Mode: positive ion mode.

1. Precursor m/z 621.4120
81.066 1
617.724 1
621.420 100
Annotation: Ion C30H62NaO11+, likely [M+Na]+ of C30H62O11; structure open. Likely class: Organooxygen compounds. This ion alone may not settle the call. Elutes at 140 s.

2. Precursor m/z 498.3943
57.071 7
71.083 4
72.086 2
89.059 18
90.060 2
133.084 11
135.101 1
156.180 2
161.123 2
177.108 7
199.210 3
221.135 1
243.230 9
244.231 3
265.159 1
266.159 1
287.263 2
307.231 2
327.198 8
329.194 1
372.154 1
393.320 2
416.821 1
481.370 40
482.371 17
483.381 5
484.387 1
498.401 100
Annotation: The ion is C25H56NO8+. Elutes at 149 s.
Peaks: m/z 57.071 C4H9+ | m/z 89.059 C4H9O2+ | m/z 133.084 C6H13O3+ | m/z 243.230 C15H31O2+ | m/z 327.198 C14H31O8+ | m/z 393.320 C21H45O6+ | m/z 481.370 C25H53O8+ (NH3 lost) | m/z 498.401 C25H56NO8+ (precursor)

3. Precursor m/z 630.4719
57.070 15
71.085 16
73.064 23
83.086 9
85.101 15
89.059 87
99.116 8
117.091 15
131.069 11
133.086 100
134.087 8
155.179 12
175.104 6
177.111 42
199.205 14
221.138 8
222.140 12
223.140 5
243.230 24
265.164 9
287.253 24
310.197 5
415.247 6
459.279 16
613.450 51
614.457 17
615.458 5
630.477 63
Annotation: Ion C31H68NO11+, likely [M+NH4]+ of C31H64O11; structure open. Likely class: Organooxygen compounds. Elutes at 146 s.
Peaks: m/z 57.070 C4H9+ | m/z 71.085 C5H11+ | m/z 73.064 C4H9O+ | m/z 83.086 C6H11+ | m/z 85.101 C6H13+ | m/z 89.059 C4H9O2+ | m/z 99.116 C7H15+ | m/z 117.091 C6H13O2+ | m/z 131.069 C6H11O3+ | m/z 133.086 C6H13O3+ | m/z 155.179 C11H23+ | m/z 177.111 C8H17O4+ | m/z 199.205 C13H27O+ | m/z 221.138 C10H21O5+ | m/z 243.230 C15H31O2+ | m/z 265.164 C12H25O6+ | m/z 459.279 C20H43O11+ | m/z 613.450 C31H65O11+ (NH3 lost) | m/z 630.477 C31H68NO11+ (precursor)
Structure candidates for C31H64O11 [M+NH4]+, most likely first: CCCCCCCCCCCOCCOCCOCCOCCOCCOCCOCCOCCOCCOCCO: 48% | not listed: 52%

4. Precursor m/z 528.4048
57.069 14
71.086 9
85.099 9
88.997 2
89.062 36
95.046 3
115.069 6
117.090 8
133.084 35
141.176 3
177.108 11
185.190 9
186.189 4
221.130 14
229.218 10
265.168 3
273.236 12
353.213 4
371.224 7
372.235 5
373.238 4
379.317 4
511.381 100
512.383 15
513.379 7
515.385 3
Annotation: Ion C26H58NO9+, likely [M+NH4]+ of C26H54O9; structure open. Likely class: Organooxygen compounds. Elutes at 141 s.
Peaks: m/z 57.069 C4H9+ | m/z 71.086 C5H11+ | m/z 117.090 C6H13O2+ | m/z 133.084 C6H13O3+ | m/z 185.190 C12H25O+ | m/z 221.130 C17H17+ | m/z 229.218 C14H29O2+ | m/z 371.224 C16H35O9+ | m/z 379.317 C24H43O3+ | m/z 511.381 C26H55O9+ (NH3 lost)
Structure candidates for C26H54O9 [M+NH4]+, most likely first: CCCCCCCCCCOCCOCCOCCOCCOCCOCCOCCOCCO: 49% | CC(C)CCCCCCCOCCOCCOCCOCCOCCOCCOCCOCCO: 5% | not listed: 46%

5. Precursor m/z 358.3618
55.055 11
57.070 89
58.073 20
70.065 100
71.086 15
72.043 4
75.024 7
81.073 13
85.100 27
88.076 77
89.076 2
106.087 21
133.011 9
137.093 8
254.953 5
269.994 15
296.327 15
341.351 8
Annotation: The ion is C22H48NO2+. Likely class: Organonitrogen compounds. Elutes at 175 s.
Peaks: m/z 55.055 C4H7+ | m/z 57.070 C4H9+ | m/z 70.065 C4H8N+ | m/z 71.086 C5H11+ | m/z 72.043 C3H6NO+ | m/z 85.100 C6H13+ | m/z 88.076 C4H10NO+ | m/z 106.087 C4H12NO2+
Structure candidates, most likely first: Stearyldiethanolamine, CCCCCCCCCCCCCCCCCCN(CCO)CCO as [M+H]+: 7% | behenic-acid, CCCCCCCCCCCCCCCCCCCCCC(=O)O as [M+NH4]+: 3% | not listed: 90%

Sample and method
Sample origin: Antarctic bacteria
Acquired on: Agilent QTOF
Preparation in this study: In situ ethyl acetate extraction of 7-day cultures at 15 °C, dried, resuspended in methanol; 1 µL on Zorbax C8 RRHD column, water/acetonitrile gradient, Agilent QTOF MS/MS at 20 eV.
Treatment: untreated control
Medium: ISP4
Data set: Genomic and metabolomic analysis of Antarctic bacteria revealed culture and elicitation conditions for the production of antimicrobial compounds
Keywords: Metabolome, Antarctic, Bacteria
